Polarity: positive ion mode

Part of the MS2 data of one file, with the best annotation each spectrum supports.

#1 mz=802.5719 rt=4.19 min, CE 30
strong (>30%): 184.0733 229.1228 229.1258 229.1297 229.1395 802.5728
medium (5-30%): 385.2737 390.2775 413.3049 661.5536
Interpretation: The ion is C45H82NNaO7P+. Likely class: Glycerophospholipids. Another ion of the same compound would help confirm this.
Annotated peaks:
  802.5728 = C45H82NNaO7P+ (precursor)
  413.3049 = C27H41O3+
  385.2737 = C25H37O3+

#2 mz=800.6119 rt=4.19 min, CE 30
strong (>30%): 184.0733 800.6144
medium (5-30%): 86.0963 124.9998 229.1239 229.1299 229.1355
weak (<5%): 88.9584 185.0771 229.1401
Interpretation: C45H87NO8P+; most likely C45H86NO8P as [M+H]+. No structure assigned. Likely class: Glycerophospholipids.
Annotated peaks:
  800.6144 = C45H87NO8P+ (precursor)
  184.0733 = C5H15NO4P+
  124.9998 = C2H6O4P+
  86.0963 = C5H12N+

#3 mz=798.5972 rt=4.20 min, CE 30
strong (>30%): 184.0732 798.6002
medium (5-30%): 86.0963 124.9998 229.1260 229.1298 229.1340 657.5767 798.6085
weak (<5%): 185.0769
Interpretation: The ion is C45H85NO8P+. Likely class: Glycerophospholipids.
Annotated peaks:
  798.6085 = C45H85NO8P+ (precursor)
  798.6002 = C45H85NO8P+ (precursor)
  184.0732 = C5H15NO4P+
  124.9998 = C2H6O4P+
  86.0963 = C5H12N+

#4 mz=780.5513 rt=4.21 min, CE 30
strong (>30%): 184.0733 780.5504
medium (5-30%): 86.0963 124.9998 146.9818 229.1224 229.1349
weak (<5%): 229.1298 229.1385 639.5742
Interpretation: C44H79NO8P+; most likely C44H78NO8P as [M+H]+. No structure assigned. Likely class: Glycerophospholipids.
Annotated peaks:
  780.5504 = C44H79NO8P+ (precursor)
  184.0733 = C5H15NO4P+
  124.9998 = C2H6O4P+
  86.0963 = C5H12N+

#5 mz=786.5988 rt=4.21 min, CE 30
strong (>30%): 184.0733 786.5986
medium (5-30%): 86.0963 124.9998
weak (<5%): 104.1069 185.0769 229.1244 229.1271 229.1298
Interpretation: phosphatidylcholine; PC 36:2; C44H84NO8P; [M+H]+.
Annotated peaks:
  786.5986 = C44H85NO8P+ (precursor)
  184.0733 = C5H15NO4P+
  124.9998 = C2H6O4P+
  86.0963 = C5H12N+

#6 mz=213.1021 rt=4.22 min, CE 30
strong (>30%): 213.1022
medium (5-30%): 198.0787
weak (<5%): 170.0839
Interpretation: C13H13N2O+; most likely C13H12N2O as [M+H]+. No structure assigned.
Ranked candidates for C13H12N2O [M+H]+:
  Harmine, COc1ccc2c(c1)[nH]c1c(C)nccc12 (22%)
  6-Methoxyharman, COc1ccc2[nH]c3c(C)nccc3c2c1 (10%)
  not listed (68%)
Annotated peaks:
  213.1022 = C13H13N2O+ (precursor)
  198.0787 = C12H10N2O+•
  170.0839 = C11H10N2+•

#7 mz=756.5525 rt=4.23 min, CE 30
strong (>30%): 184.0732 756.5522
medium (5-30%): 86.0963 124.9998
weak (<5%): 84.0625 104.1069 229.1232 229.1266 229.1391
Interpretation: [M+H]+ of PC 34:3, C42H78NO8P (rule-based lipid annotation).
Annotated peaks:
  756.5522 = C42H79NO8P+ (precursor)
  184.0732 = C5H15NO4P+
  124.9998 = C2H6O4P+
  86.0963 = C5H12N+

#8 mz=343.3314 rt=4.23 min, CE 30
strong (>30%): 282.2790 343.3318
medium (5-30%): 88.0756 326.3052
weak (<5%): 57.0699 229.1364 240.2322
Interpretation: C20H43N2O2+; most likely C20H42N2O2 as [M+H]+. No structure assigned.
Ranked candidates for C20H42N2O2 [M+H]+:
  N-[2-(2-hydroxyethylamino)ethyl]hexadecanamide, CCCCCCCCCCCCCCCC(=O)NCCNCCO (16%)
  CCCCCCCCCCCCCCCC(=O)N(CCN)CCO (in silico) (6%)
  not listed (78%)
Annotated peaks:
  343.3318 = C20H43N2O2+ (precursor)
  326.3052 = C20H40NO2+ (NH3 lost)
  282.2790 = C18H36NO+ (C2H7NO lost)
  88.0756 = C4H10NO+

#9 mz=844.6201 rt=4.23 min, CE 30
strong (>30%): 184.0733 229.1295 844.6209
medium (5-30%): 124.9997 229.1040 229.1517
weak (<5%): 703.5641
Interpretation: Level 3: PC O-42:8 | C50H86NO7P | [M+H]+.
Annotated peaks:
  844.6209 = C50H87NO7P+ (precursor)
  184.0733 = C5H15NO4P+
  124.9997 = C2H6O4P+

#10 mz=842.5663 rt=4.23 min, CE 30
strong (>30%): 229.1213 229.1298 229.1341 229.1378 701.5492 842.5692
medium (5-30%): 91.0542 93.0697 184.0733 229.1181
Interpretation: The ion is best explained as C49H81NO8P+.
Annotated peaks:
  842.5692 = C49H81NO8P+ (precursor)
  701.5492 = C47H73O4+ (C2H8NO4P lost)
  184.0733 = C5H15NO4P+
  93.0697 = C7H9+
  91.0542 = C7H7+

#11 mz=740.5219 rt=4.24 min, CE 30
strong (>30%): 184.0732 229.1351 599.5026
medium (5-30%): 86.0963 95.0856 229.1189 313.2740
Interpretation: The ion is C41H75NO8P+. Likely class: Glycerophospholipids.
Annotated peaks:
  599.5026 = C39H67O4+ (C2H8NO4P lost)
  313.2740 = C19H37O3+
  184.0732 = C5H15NO4P+
  95.0856 = C7H11+
  86.0963 = C5H12N+

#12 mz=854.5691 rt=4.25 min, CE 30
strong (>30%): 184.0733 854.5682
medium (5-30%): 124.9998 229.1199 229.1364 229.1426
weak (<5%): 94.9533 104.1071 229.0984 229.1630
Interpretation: phosphatidylcholine; PC 42:10; C50H80NO8P; [M+H]+.
Annotated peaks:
  854.5682 = C50H81NO8P+ (precursor)
  184.0733 = C5H15NO4P+
  124.9998 = C2H6O4P+
  94.9533 = O4P+

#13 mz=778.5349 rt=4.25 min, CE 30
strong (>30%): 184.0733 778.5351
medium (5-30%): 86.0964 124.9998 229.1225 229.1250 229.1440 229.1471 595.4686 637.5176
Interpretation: The ion is C42H78NNaO8P+. Likely class: Glycerophospholipids. Another ion of the same compound would help confirm this.
Annotated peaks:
  778.5351 = C42H78NNaO8P+ (precursor)
  86.0964 = C5H12N+

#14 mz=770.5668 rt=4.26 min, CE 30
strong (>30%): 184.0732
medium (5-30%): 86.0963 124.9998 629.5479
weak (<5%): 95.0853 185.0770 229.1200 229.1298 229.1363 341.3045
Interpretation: The ion is C43H81NO8P+. Likely class: Glycerophospholipids.
Annotated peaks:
  629.5479 = C41H73O4+ (C2H8NO4P lost)
  184.0732 = C5H15NO4P+
  124.9998 = C2H6O4P+
  86.0963 = C5H12N+

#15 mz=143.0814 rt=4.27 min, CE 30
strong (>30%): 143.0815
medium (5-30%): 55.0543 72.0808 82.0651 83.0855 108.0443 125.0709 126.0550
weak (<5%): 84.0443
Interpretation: C6H11N2O2+; most likely C6H10N2O2 as [M+H]+. No structure assigned.
Annotated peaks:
  143.0815 = C6H11N2O2+ (precursor)
  126.0550 = C6H8NO2+ (NH3 lost)
  125.0709 = C6H9N2O+ (H2O lost)
  108.0443 = C6H6NO+ (H2O + NH3 lost)
  84.0443 = C4H6NO+ (C2H5NO lost)
  82.0651 = C5H8N+ (CH3NO2 lost)
  72.0808 = C4H10N+ (C2HNO2 lost)
  55.0543 = C4H7+ (C2H4N2O2 lost)

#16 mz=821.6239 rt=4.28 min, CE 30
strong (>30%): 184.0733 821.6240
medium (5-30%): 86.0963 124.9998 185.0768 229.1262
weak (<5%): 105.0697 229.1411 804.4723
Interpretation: Unknown.

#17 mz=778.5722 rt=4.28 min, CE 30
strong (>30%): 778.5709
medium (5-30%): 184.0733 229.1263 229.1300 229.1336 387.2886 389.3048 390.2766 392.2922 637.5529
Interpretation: The ion is C45H81NO7P+. Likely class: Glycerophospholipids.
Annotated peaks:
  778.5709 = C45H81NO7P+ (precursor)
  392.2922 = C20H43NO4P+
  390.2766 = C20H41NO4P+
  389.3048 = C25H41O3+
  387.2886 = C25H39O3+
  184.0733 = C5H15NO4P+

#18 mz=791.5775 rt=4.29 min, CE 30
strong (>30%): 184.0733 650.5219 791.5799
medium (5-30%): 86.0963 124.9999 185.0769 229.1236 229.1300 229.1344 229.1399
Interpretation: Unknown.

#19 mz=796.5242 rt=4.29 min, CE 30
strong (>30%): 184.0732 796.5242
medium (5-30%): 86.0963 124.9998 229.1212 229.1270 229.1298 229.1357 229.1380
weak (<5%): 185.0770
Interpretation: The ion is C45H76NNaO7P+. Likely class: Glycerophospholipids. Another ion of the same compound would help confirm this.
Annotated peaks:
  796.5242 = C45H76NNaO7P+ (precursor)
  86.0963 = C5H12N+

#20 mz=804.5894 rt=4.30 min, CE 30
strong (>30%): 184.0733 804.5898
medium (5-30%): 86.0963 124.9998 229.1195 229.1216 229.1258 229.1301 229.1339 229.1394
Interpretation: Tentative composition C47H83NO7P+.
Annotated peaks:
  804.5898 = C47H83NO7P+ (precursor)
  184.0733 = C5H15NO4P+
  124.9998 = C2H6O4P+
  86.0963 = C5H12N+

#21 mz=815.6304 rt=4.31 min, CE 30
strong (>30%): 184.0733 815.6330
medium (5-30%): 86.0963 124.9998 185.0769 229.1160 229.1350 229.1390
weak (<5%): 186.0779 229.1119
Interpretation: Unknown.

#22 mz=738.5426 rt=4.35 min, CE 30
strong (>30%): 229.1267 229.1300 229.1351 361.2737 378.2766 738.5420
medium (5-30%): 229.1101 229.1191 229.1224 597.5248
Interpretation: C42H77NO7P+; most likely C42H76NO7P as [M+H]+. No structure assigned. Likely class: Glycerophospholipids.
Annotated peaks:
  738.5420 = C42H77NO7P+ (precursor)
  597.5248 = C40H69O3+ (C2H8NO4P lost)
  378.2766 = C19H41NO4P+
  361.2737 = C23H37O3+

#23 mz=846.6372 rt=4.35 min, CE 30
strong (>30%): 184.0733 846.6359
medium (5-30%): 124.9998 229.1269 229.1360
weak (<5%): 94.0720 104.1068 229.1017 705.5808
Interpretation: [M+H]+ of PC O-42:7, C50H88NO7P (rule-based lipid annotation).
Annotated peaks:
  846.6359 = C50H89NO7P+ (precursor)
  184.0733 = C5H15NO4P+
  124.9998 = C2H6O4P+

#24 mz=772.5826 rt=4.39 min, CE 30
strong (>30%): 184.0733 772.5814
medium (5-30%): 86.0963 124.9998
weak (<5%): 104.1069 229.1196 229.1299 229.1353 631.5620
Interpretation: The ion is C43H83NO8P+. Likely class: Glycerophospholipids.
Annotated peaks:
  772.5814 = C43H83NO8P+ (precursor)
  184.0733 = C5H15NO4P+
  124.9998 = C2H6O4P+
  86.0963 = C5H12N+

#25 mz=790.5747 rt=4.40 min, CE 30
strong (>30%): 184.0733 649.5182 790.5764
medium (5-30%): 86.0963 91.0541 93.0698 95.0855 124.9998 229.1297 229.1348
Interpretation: Level 3: PC O-38:7 | C46H80NO7P | [M+H]+. Only the total of carbons and double bonds is known.
Annotated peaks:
  790.5764 = C46H81NO7P+ (precursor)
  184.0733 = C5H15NO4P+
  124.9998 = C2H6O4P+
  95.0855 = C7H11+
  93.0698 = C7H9+
  91.0541 = C7H7+
  86.0963 = C5H12N+

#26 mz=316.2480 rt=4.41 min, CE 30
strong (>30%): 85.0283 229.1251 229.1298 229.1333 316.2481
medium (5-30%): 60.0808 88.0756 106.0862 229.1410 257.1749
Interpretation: Level 3: CAR 10:0 | C17H33NO4 | [M+H]+.
Annotated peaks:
  316.2481 = C17H34NO4+ (precursor)
  257.1749 = C14H25O4+ (C3H9N lost)
  106.0862 = C4H12NO2+
  88.0756 = C4H10NO+
  85.0283 = C4H5O2+
  60.0808 = C3H10N+

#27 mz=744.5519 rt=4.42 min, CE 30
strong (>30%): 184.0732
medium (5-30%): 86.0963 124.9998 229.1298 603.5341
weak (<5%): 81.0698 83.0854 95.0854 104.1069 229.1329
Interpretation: The ion is C41H79NO8P+. Likely class: Glycerophospholipids.
Annotated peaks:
  603.5341 = C39H71O4+ (C2H8NO4P lost)
  184.0732 = C5H15NO4P+
  124.9998 = C2H6O4P+
  86.0963 = C5H12N+

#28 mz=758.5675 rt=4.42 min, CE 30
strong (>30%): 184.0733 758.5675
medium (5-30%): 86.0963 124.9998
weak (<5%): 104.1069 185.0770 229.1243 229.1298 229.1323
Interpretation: PC 34:2, C42H80NO8P, [M+H]+; phosphatidylcholine by its class-specific fragments.
Annotated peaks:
  758.5675 = C42H81NO8P+ (precursor)
  184.0733 = C5H15NO4P+
  124.9998 = C2H6O4P+
  86.0963 = C5H12N+

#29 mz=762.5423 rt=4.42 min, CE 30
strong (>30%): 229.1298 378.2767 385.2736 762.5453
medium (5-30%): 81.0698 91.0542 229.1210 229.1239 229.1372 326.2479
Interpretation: The ion is C44H77NO7P+. Likely class: Glycerophospholipids.
Annotated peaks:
  762.5453 = C44H77NO7P+ (precursor)
  385.2736 = C25H37O3+
  378.2767 = C19H41NO4P+
  326.2479 = C22H32NO+
  91.0542 = C7H7+
  81.0698 = C6H9+

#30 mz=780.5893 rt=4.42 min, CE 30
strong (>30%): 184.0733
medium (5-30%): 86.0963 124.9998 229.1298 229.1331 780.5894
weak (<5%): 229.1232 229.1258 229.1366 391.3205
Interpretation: The ion is C45H83NO7P+. Likely class: Glycerophospholipids.
Annotated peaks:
  780.5894 = C45H83NO7P+ (precursor)
  184.0733 = C5H15NO4P+
  124.9998 = C2H6O4P+
  86.0963 = C5H12N+

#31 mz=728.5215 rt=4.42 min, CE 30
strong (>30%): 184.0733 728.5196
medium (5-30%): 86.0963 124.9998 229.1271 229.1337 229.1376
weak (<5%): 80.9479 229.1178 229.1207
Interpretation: phosphatidylcholine; PC 32:3; C40H74NO8P; [M+H]+.
Annotated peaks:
  728.5196 = C40H75NO8P+ (precursor)
  184.0733 = C5H15NO4P+
  124.9998 = C2H6O4P+
  86.0963 = C5H12N+

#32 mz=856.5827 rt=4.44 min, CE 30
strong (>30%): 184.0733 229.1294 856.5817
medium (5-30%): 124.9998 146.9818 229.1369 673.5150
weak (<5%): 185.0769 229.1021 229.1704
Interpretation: The ion is C48H84NNaO8P+. Likely class: Glycerophospholipids. Another ion of the same compound would help confirm this.
Annotated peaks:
  856.5817 = C48H84NNaO8P+ (precursor)
  146.9818 = C2H5NaO4P+

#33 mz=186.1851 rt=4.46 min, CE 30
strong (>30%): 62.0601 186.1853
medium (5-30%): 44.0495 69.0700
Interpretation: C11H24NO+; most likely C11H23NO as [M+H]+. No structure assigned.
Annotated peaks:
  186.1853 = C11H24NO+ (precursor)
  69.0700 = C5H9+ (C6H15NO lost)
  62.0601 = C2H8NO+ (C9H16 lost)
  44.0495 = C2H6N+ (C9H18O lost)

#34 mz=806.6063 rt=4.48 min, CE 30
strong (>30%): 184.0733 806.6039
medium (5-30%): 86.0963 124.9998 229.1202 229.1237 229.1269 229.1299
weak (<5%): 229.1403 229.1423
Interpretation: The ion is C47H85NO7P+. Likely class: Glycerophospholipids.
Annotated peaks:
  806.6039 = C47H85NO7P+ (precursor)
  184.0733 = C5H15NO4P+
  124.9998 = C2H6O4P+
  86.0963 = C5H12N+

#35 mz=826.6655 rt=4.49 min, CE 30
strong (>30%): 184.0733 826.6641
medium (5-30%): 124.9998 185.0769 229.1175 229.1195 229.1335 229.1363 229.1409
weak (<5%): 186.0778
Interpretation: ether phosphatidylcholine; PC O-40:3; C48H92NO7P; [M+H]+.
Annotated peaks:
  826.6641 = C48H93NO7P+ (precursor)
  184.0733 = C5H15NO4P+
  124.9998 = C2H6O4P+

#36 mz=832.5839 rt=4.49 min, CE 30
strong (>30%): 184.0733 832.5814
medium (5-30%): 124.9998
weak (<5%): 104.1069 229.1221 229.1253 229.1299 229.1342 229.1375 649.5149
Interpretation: PC 40:7, C48H82NO8P, [M+H]+; phosphatidylcholine by its class-specific fragments.
Annotated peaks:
  832.5814 = C48H83NO8P+ (precursor)
  184.0733 = C5H15NO4P+
  124.9998 = C2H6O4P+

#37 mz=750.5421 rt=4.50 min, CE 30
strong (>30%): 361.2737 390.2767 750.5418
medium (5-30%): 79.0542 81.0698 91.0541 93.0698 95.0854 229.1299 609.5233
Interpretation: Lipid PE O-38:6 (C43H76NO7P, [M+H]+); chains and positions are not fixed.
Annotated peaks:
  750.5418 = C43H77NO7P+ (precursor)
  609.5233 = C41H69O3+ (C2H8NO4P lost)
  390.2767 = C20H41NO4P+
  361.2737 = C23H37O3+
  95.0854 = C7H11+
  93.0698 = C7H9+
  91.0541 = C7H7+
  81.0698 = C6H9+
  79.0542 = C6H7+

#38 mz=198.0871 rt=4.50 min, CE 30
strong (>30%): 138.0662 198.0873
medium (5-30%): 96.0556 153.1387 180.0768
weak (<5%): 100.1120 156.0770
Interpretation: C8H12N3O3+; most likely C8H11N3O3 as [M+H]+. No structure assigned.
Ranked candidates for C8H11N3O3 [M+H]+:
  3-(2-acetamido-1H-imidazol-5-yl)propanoic acid, CC(=O)Nc1ncc(CCC(=O)O)[nH]1 (49%)
  not listed (51%)
Annotated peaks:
  198.0873 = C8H12N3O3+ (precursor)
  180.0768 = C8H10N3O2+ (H2O lost)
  156.0770 = C6H10N3O2+ (C2H2O lost)
  138.0662 = C6H8N3O+ (C2H4O2 lost)
  96.0556 = C4H6N3+ (C4H6O3 lost)
